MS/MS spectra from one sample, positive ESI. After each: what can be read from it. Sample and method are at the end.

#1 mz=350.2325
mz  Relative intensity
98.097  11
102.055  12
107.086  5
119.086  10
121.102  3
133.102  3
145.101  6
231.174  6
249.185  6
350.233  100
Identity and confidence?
Ion formula C20H32NO4+; adduct and structure open. Observed at 5.3 min.
Annotated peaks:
- 98.097 = C6H12N+
- 102.055 = C4H8NO2+
- 107.086 = C8H11+
- 119.086 = C9H11+
- 121.102 = C9H13+
- 133.102 = C10H13+
- 145.101 = C11H13+
- 231.174 = C16H23O+
- 249.185 = C16H25O2+
- 350.233 = C20H32NO4+ precursor

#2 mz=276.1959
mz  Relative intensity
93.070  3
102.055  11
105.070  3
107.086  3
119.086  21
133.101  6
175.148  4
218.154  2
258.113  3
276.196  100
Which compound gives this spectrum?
Ion formula C17H26NO2+; adduct and structure open. Observed at 5.0 min.
Annotated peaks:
- 93.070 = C7H9+
- 102.055 = C4H8NO2+
- 105.070 = C8H9+
- 107.086 = C8H11+
- 119.086 = C9H11+
- 133.101 = C10H13+
- 175.148 = C13H19+
- 218.154 = C14H20NO+ (C3H6O lost)
- 276.196 = C17H26NO2+ precursor

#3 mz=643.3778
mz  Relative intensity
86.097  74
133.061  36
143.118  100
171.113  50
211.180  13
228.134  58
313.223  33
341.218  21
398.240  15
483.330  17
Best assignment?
Likely formula C28H50N8O9 ([M+H]+, ion C28H51N8O9+). Observed at 4.2 min.
Annotated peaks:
- 86.097 = C5H12N+
- 133.061 = C4H9N2O3+
- 143.118 = C7H15N2O+
- 171.113 = C8H15N2O2+
- 211.180 = C12H23N2O+
- 228.134 = C10H18N3O3+
- 313.223 = C15H29N4O3+
- 341.218 = C15H33O8+

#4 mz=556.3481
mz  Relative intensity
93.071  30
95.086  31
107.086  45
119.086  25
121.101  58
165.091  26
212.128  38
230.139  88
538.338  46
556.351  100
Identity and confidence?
Ion formula C29H50NO9+; adduct and structure open. Observed at 4.8 min.
Annotated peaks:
- 93.071 = C7H9+
- 95.086 = C7H11+
- 107.086 = C8H11+
- 119.086 = C9H11+
- 121.101 = C9H13+
- 165.091 = C10H13O2+
- 212.128 = C11H18NO3+
- 230.139 = C11H20NO4+
- 538.338 = C29H48NO8+ (H2O lost)
- 556.351 = C29H50NO9+ precursor

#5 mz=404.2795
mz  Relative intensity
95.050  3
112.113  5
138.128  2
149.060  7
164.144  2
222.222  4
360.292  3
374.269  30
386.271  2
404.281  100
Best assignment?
Ion formula C24H38NO4+; adduct and structure open. Observed at 5.3 min.
Annotated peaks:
- 95.050 = C6H7O+
- 112.113 = C7H14N+
- 138.128 = C9H16N+
- 149.060 = C9H9O2+
- 164.144 = C11H18N+
- 222.222 = C15H28N+
- 374.269 = C23H36NO3+ (CH2O lost)
- 386.271 = C24H36NO3+ (H2O lost)
- 404.281 = C24H38NO4+ precursor

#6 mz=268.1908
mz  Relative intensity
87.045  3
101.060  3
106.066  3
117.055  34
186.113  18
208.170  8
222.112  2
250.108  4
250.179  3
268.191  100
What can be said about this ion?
Ion formula C15H26NO3+; adduct and structure open. Observed at 4.2 min.
Annotated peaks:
- 87.045 = C4H7O2+
- 101.060 = C5H9O2+
- 106.066 = C7H8N+
- 117.055 = C5H9O3+
- 186.113 = C9H16NO3+ (C6H10 lost)
- 208.170 = C13H22NO+ (C2H4O2 lost)
- 268.191 = C15H26NO3+ precursor

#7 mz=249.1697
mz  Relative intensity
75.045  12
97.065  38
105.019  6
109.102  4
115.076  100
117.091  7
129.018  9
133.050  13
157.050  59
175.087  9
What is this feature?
Likely formula C12H24O5 ([M+H]+, ion C12H25O5+). Observed at 4.6 min.
Annotated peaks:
- 75.045 = C3H7O2+
- 97.065 = C6H9O+
- 105.019 = C3H5O4+
- 109.102 = C8H13+
- 115.076 = C6H11O2+
- 117.091 = C6H13O2+
- 133.050 = C5H9O4+

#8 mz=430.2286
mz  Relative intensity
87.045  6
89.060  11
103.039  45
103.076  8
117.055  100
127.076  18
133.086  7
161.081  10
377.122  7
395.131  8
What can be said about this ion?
Likely formula C17H32O11 ([M+NH4]+, ion C17H36NO11+). Observed at 4.5 min.
Annotated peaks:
- 87.045 = C4H7O2+
- 89.060 = C4H9O2+
- 103.039 = C4H7O3+
- 103.076 = C5H11O2+
- 117.055 = C5H9O3+
- 127.076 = C7H11O2+
- 133.086 = C6H13O3+
- 161.081 = C7H13O4+
Structure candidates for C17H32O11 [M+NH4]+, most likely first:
- COC(=O)COCCOCCOCCOCCOCCOCCOCC(=O)O 0.44
- something else 0.56

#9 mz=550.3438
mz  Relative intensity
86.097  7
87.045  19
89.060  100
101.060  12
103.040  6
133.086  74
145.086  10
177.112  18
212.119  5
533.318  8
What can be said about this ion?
Ion formula C23H52NO13+; adduct and structure open. Observed at 4.2 min.
Annotated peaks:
- 87.045 = C4H7O2+
- 89.060 = C4H9O2+
- 101.060 = C5H9O2+
- 103.040 = C4H7O3+
- 133.086 = C6H13O3+
- 145.086 = C7H13O3+
- 177.112 = C8H17O4+
- 533.318 = C23H49O13+ (NH3 lost)

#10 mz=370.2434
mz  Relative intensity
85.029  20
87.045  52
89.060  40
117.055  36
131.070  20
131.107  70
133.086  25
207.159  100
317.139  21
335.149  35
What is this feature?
Likely formula C16H32O8 ([M+NH4]+, ion C16H36NO8+). Observed at 4.9 min.
Annotated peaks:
- 85.029 = C4H5O2+
- 87.045 = C4H7O2+
- 89.060 = C4H9O2+
- 117.055 = C5H9O3+
- 131.070 = C6H11O3+
- 131.107 = C7H15O2+
- 133.086 = C6H13O3+
- 207.159 = C10H23O4+

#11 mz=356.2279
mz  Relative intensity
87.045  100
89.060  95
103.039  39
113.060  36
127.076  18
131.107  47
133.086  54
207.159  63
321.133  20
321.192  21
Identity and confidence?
Likely formula C15H30O8 ([M+NH4]+, ion C15H34NO8+). Observed at 4.4 min.
Annotated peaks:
- 87.045 = C4H7O2+
- 89.060 = C4H9O2+
- 103.039 = C4H7O3+
- 113.060 = C6H9O2+
- 127.076 = C7H11O2+
- 131.107 = C7H15O2+
- 133.086 = C6H13O3+
- 207.159 = C10H23O4+
- 321.192 = C15H29O7+ (H2O + NH3 lost)

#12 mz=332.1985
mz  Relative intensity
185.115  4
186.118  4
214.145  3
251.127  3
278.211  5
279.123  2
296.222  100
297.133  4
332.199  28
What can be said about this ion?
Unassigned. Observed at 5.1 min.

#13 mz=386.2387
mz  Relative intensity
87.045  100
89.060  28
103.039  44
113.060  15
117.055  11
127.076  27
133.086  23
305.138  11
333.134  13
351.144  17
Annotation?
Likely formula C16H32O9 ([M+NH4]+, ion C16H36NO9+). Observed at 4.4 min.
Annotated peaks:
- 87.045 = C4H7O2+
- 89.060 = C4H9O2+
- 103.039 = C4H7O3+
- 113.060 = C6H9O2+
- 117.055 = C5H9O3+
- 127.076 = C7H11O2+
- 133.086 = C6H13O3+

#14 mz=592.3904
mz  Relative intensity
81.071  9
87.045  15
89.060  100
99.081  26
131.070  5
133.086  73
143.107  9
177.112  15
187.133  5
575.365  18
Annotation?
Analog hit: dodecaethylene glycol | OCCOCCOCCOCCOCCOCCOCCOCCOCCOCCOCCOCCO | [M+NH4]+ | delta +28.0313 | +C2H4. That gives C26H54O13 ([M+NH4]+). The formula is firmer than the structure. Observed at 5.4 min.
Annotated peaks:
- 87.045 = C4H7O2+
- 89.060 = C4H9O2+
- 131.070 = C6H11O3+
- 133.086 = C6H13O3+
- 177.112 = C8H17O4+
- 575.365 = C26H55O13+ (NH3 lost)

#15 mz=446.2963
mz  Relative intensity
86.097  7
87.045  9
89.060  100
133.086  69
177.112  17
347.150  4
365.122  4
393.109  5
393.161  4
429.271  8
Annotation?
Likely formula C19H40O10 ([M+NH4]+, ion C19H44NO10+). Class: Organooxygen compounds. Observed at 4.4 min.
Annotated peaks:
- 87.045 = C4H7O2+
- 89.060 = C4H9O2+
- 133.086 = C6H13O3+
- 177.112 = C8H17O4+
- 429.271 = C19H41O10+ (NH3 lost)
Structure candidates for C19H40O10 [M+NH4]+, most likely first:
- nonaethylene glycol monomethyl ether, COCCOCCOCCOCCOCCOCCOCCOCCOCCO 0.12
- CC(O)COCCOCCOCCOCCOCCOCCOCCOCCO 0.03
- something else 0.85

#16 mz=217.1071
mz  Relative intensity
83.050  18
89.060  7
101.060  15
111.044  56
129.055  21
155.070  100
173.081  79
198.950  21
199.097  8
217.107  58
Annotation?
Ion formula C10H17O5+; adduct and structure open. Observed at 4.7 min.
Annotated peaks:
- 83.050 = C5H7O+
- 89.060 = C4H9O2+
- 101.060 = C5H9O2+
- 111.044 = C6H7O2+
- 129.055 = C6H9O3+ (C4H8O2 lost)
- 155.070 = C8H11O3+ (C2H6O2 lost)
- 173.081 = C8H13O4+ (C2H4O lost)
- 199.097 = C10H15O4+ (H2O lost)
- 217.107 = C10H17O5+ precursor

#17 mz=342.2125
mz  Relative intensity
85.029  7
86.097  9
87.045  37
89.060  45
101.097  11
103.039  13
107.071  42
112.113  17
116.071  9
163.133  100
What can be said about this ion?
Likely formula C14H28O8 ([M+NH4]+, ion C14H32NO8+). Observed at 4.2 min.
Annotated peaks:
- 85.029 = C4H5O2+
- 87.045 = C4H7O2+
- 89.060 = C4H9O2+
- 101.097 = C6H13O+
- 103.039 = C4H7O3+
- 107.071 = C4H11O3+
- 163.133 = C8H19O3+
Structure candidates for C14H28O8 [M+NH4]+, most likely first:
- CCCCOCCOCCOC1OC(CO)C(O)C(O)C1O 0.43
- something else 0.57

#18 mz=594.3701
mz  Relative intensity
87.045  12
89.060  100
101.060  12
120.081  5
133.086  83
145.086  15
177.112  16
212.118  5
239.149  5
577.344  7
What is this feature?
Level 3: related to the [M+NH4]+ ion of dodecaethylene glycol, OCCOCCOCCOCCOCCOCCOCCOCCOCCOCCOCCOCCO, with +CH2O (+30.0106 Da). That gives C25H52O14 ([M+NH4]+). The link is tentative. Observed at 4.2 min.
Annotated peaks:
- 87.045 = C4H7O2+
- 89.060 = C4H9O2+
- 120.081 = C8H10N+
- 133.086 = C6H13O3+
- 177.112 = C8H17O4+
- 577.344 = C25H53O14+ (NH3 lost)

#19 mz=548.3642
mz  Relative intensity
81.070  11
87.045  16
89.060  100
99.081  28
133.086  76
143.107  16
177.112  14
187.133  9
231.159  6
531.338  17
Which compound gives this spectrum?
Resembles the [M+NH4]+ spectrum of undecaethylene glycol (OCCOCCOCCOCCOCCOCCOCCOCCOCCOCCOCCO, m/z 520.3328); the precursor differs by +C2H4. That gives C24H50O12 ([M+NH4]+). The link is tentative. Observed at 5.3 min.
Annotated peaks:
- 87.045 = C4H7O2+
- 89.060 = C4H9O2+
- 133.086 = C6H13O3+
- 177.112 = C8H17O4+
- 531.338 = C24H51O12+ (NH3 lost)

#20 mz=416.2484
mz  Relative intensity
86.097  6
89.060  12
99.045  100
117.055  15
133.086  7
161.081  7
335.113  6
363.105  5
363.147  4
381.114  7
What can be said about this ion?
Likely formula C17H34O10 ([M+NH4]+, ion C17H38NO10+). Observed at 4.1 min.
Annotated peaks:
- 89.060 = C4H9O2+
- 99.045 = C5H7O2+
- 117.055 = C5H9O3+
- 133.086 = C6H13O3+
- 161.081 = C7H13O4+

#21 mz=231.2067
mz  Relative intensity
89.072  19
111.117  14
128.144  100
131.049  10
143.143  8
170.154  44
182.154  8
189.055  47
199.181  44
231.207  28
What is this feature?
Likely formula C12H26N2O2 ([M+H]+, ion C12H27N2O2+). Observed at 5.4 min.
Annotated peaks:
- 89.072 = C3H9N2O+
- 111.117 = C8H15+
- 128.144 = C8H18N+
- 143.143 = C9H19O+ (C3H8N2O lost)
- 170.154 = C10H20NO+ (C2H7NO lost)
- 182.154 = C11H20NO+ (CH7NO lost)
- 199.181 = C11H23N2O+ (CH4O lost)
- 231.207 = C12H27N2O2+ precursor

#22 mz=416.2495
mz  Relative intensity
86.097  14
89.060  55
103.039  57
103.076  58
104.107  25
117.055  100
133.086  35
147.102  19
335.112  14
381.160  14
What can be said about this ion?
Ion formula C17H38NO10+; adduct and structure open. Observed at 4.4 min.
Annotated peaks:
- 89.060 = C4H9O2+
- 103.039 = C4H7O3+
- 103.076 = C5H11O2+
- 117.055 = C5H9O3+
- 133.086 = C6H13O3+
- 147.102 = C7H15O3+

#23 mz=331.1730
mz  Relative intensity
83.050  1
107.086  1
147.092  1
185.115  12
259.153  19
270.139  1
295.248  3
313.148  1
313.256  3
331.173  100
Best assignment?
Likely formula C14H28O7 ([M+Na]+, ion C14H28NaO7+). This ion alone may not settle the call. Observed at 5.0 min.
Annotated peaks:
- 83.050 = C5H7O+
- 107.086 = C8H11+
- 185.115 = C8H18NaO3+
- 259.153 = C11H24NaO5+ (C3H4O2 lost)
- 331.173 = C14H28NaO7+ precursor

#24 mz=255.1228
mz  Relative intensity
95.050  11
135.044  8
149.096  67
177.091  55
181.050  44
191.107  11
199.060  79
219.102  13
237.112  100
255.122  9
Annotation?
Likely formula C13H18O5 ([M+H]+, ion C13H19O5+). Observed at 5.1 min.
Annotated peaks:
- 95.050 = C6H7O+
- 135.044 = C8H7O2+
- 149.096 = C10H13O+
- 177.091 = C11H13O2+ (C2H6O3 lost)
- 181.050 = C9H9O4+ (C4H10O lost)
- 191.107 = C12H15O2+ (CH2O2 + H2O lost)
- 199.060 = C9H11O5+ (C4H8 lost)
- 219.102 = C13H15O3+ (2 H2O lost)
- 237.112 = C13H17O4+ (H2O lost)
- 255.122 = C13H19O5+ precursor

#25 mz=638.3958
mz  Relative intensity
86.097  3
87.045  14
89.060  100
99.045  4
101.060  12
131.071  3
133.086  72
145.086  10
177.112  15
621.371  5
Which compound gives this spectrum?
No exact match. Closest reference: HO-PEG13-OH, OCCOCCOCCOCCOCCOCCOCCOCCOCCOCCOCCOCCOCCO ([M+NH4]+ 608.3852), shifted by +30.0106 (+CH2O). Ion C27H60NO15+, neutral C27H56O15. The scaffold is a hypothesis. Observed at 4.4 min.
Annotated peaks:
- 87.045 = C4H7O2+
- 89.060 = C4H9O2+
- 133.086 = C6H13O3+
- 177.112 = C8H17O4+

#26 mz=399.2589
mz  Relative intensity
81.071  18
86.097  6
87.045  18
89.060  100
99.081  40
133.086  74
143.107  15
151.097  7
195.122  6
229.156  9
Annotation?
Likely formula C18H38O9 ([M+H]+, ion C18H39O9+). Observed at 4.8 min.
Annotated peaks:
- 81.071 = C6H9+
- 87.045 = C4H7O2+
- 89.060 = C4H9O2+
- 99.081 = C6H11O+
- 133.086 = C6H13O3+
- 143.107 = C8H15O2+
- 151.097 = C6H15O4+
- 195.122 = C8H19O5+

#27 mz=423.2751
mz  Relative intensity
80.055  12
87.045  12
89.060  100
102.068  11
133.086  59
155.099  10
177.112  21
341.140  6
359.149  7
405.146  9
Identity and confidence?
Ion C24H39O6+; neutral C24H38O6, RDBE 6; structure open. Observed at 5.3 min.
Annotated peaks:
- 87.045 = C4H7O2+

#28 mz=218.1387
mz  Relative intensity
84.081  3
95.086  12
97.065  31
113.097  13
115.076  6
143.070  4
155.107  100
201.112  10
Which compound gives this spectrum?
Ion formula C10H20NO4+; adduct and structure open. Observed at 4.5 min.
Annotated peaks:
- 95.086 = C7H11+
- 97.065 = C6H9O+
- 113.097 = C7H13O+
- 115.076 = C6H11O2+
- 143.070 = C7H11O3+ (C3H9NO lost)
- 155.107 = C9H15O2+ (CH5NO2 lost)
- 201.112 = C10H17O4+ (NH3 lost)

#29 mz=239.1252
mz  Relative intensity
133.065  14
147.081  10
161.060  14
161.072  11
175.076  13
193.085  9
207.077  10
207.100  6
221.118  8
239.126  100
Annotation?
Likely formula C11H20O4 ([M+Na]+, ion C11H20NaO4+). Observed at 4.3 min.
Annotated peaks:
- 133.065 = C9H9O+
- 147.081 = C10H11O+ (CH9NaO3 lost)
- 193.085 = C9H14NaO3+ (C2H6O lost)
- 207.100 = C10H16NaO3+ (CH4O lost)
- 239.126 = C11H20NaO4+ precursor

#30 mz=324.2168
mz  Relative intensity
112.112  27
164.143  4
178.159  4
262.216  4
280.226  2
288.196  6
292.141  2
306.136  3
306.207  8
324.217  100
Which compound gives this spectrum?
Ion formula C18H30NO4+; adduct and structure open. Observed at 4.6 min.
Annotated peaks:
- 112.112 = C7H14N+
- 164.143 = C11H18N+
- 178.159 = C12H20N+
- 262.216 = C17H28NO+ (CH2O3 lost)
- 288.196 = C18H26NO2+ (2 H2O lost)
- 306.207 = C18H28NO3+ (H2O lost)
- 324.217 = C18H30NO4+ precursor

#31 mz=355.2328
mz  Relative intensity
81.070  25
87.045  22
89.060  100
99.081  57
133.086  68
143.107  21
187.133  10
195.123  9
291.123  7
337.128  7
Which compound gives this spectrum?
Ion formula C16H35O8+; adduct and structure open. Observed at 4.5 min.
Annotated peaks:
- 81.070 = C6H9+
- 87.045 = C4H7O2+
- 89.060 = C4H9O2+
- 99.081 = C6H11O+
- 133.086 = C6H13O3+
- 143.107 = C8H15O2+
- 187.133 = C10H19O3+
- 195.123 = C8H19O5+

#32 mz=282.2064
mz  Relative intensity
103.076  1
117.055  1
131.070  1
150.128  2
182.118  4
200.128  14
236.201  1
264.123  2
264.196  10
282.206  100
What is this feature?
Ion formula C16H28NO3+; adduct and structure open. Observed at 4.2 min.
Annotated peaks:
- 103.076 = C5H11O2+
- 117.055 = C5H9O3+
- 131.070 = C6H11O3+
- 150.128 = C10H16N+
- 182.118 = C10H16NO2+
- 200.128 = C10H18NO3+ (C6H10 lost)
- 236.201 = C15H26NO+ (CH2O2 lost)
- 264.196 = C16H26NO2+ (H2O lost)
- 282.206 = C16H28NO3+ precursor

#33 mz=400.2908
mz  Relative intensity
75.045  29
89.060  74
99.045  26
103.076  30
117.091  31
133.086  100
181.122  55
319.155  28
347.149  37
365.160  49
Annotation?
Likely formula C18H38O8 ([M+NH4]+, ion C18H42NO8+). Observed at 5.4 min.
Annotated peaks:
- 75.045 = C3H7O2+
- 89.060 = C4H9O2+
- 99.045 = C5H7O2+
- 103.076 = C5H11O2+
- 117.091 = C6H13O2+
- 133.086 = C6H13O3+
- 181.122 = C11H17O2+
Structure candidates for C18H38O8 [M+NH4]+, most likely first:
- CC(CO)OCC(C)OCC(C)OCC(C)OCCOCCOCCO (in silico) 0.06
- OCCCOCCCOCCCOCCCOCCOCCOCCO (in silico) 0.04
- something else 0.90

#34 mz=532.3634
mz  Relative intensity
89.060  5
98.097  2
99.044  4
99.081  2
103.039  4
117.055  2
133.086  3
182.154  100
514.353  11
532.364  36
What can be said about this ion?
Best ion formula, uncertain: C31H50NO6+. Observed at 5.3 min.
Annotated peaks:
- 103.039 = C4H7O3+
- 182.154 = C11H20NO+
- 514.353 = C31H48NO5+ (H2O lost)
- 532.364 = C31H50NO6+ precursor

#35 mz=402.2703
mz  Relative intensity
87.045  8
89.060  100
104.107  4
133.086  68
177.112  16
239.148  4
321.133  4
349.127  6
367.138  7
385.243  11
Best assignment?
Likely formula C17H36O9 ([M+NH4]+, ion C17H40NO9+). Observed at 4.2 min.
Annotated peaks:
- 87.045 = C4H7O2+
- 89.060 = C4H9O2+
- 133.086 = C6H13O3+
- 177.112 = C8H17O4+
- 385.243 = C17H37O9+ (NH3 lost)

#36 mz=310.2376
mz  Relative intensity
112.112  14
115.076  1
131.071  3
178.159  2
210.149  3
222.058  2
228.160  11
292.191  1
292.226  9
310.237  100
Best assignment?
Ion formula C18H32NO3+; adduct and structure open. Observed at 5.0 min.
Annotated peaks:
- 112.112 = C7H14N+
- 115.076 = C6H11O2+
- 131.071 = C6H11O3+
- 178.159 = C12H20N+
- 210.149 = C12H20NO2+
- 228.160 = C12H22NO3+ (C6H10 lost)
- 310.237 = C18H32NO3+ precursor

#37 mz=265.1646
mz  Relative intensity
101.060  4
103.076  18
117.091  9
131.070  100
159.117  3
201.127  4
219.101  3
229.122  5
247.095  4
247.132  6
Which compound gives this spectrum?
Likely formula C12H24O6 ([M+H]+, ion C12H25O6+). Observed at 4.9 min.
Annotated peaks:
- 103.076 = C5H11O2+
- 117.091 = C6H13O2+
- 131.070 = C6H11O3+
Structure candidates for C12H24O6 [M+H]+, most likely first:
- 2-[2-(2-hydroxypropoxy)propoxy]propyl 2-hydroxypropanoate, CC(O)COC(C)COC(C)COC(=O)C(C)O 0.10
- CC(O)COC(C)COC(C)COC(C)C(=O)O (in silico) 0.05
- something else 0.85

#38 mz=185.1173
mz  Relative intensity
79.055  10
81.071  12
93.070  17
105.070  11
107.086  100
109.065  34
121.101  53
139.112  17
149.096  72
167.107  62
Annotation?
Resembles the [M+H]+ spectrum of Loliolide (CC1(C)CC(O)CC2(C)OC(=O)C=C12, m/z 197.1172); the precursor differs by -C. Formula C10H16O3, [M+H]+. Treat the relationship as a lead only. Observed at 4.7 min.
Annotated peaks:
- 79.055 = C6H7+
- 81.071 = C6H9+
- 93.070 = C7H9+ (C3H8O3 lost)
- 105.070 = C8H9+ (C2H8O3 lost)
- 107.086 = C8H11+ (C2H6O3 lost)
- 109.065 = C7H9O+ (C3H8O2 lost)
- 121.101 = C9H13+ (CH2O2 + H2O lost)
- 139.112 = C9H15O+ (CH2O2 lost)
- 149.096 = C10H13O+ (2 H2O lost)
- 167.107 = C10H15O2+ (H2O lost)

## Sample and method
Source given for the study: environmental samples
Instrument: Q Exactive
Preparation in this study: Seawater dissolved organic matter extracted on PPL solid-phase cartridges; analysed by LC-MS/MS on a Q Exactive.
Extract: PPL solid phase extraction
Material: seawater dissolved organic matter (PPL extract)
Setting: coastal survey (SMART)
Project: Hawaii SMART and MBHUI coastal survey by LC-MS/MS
Keywords: DOM, Hawaii, Non-targeted LC-MS/MS
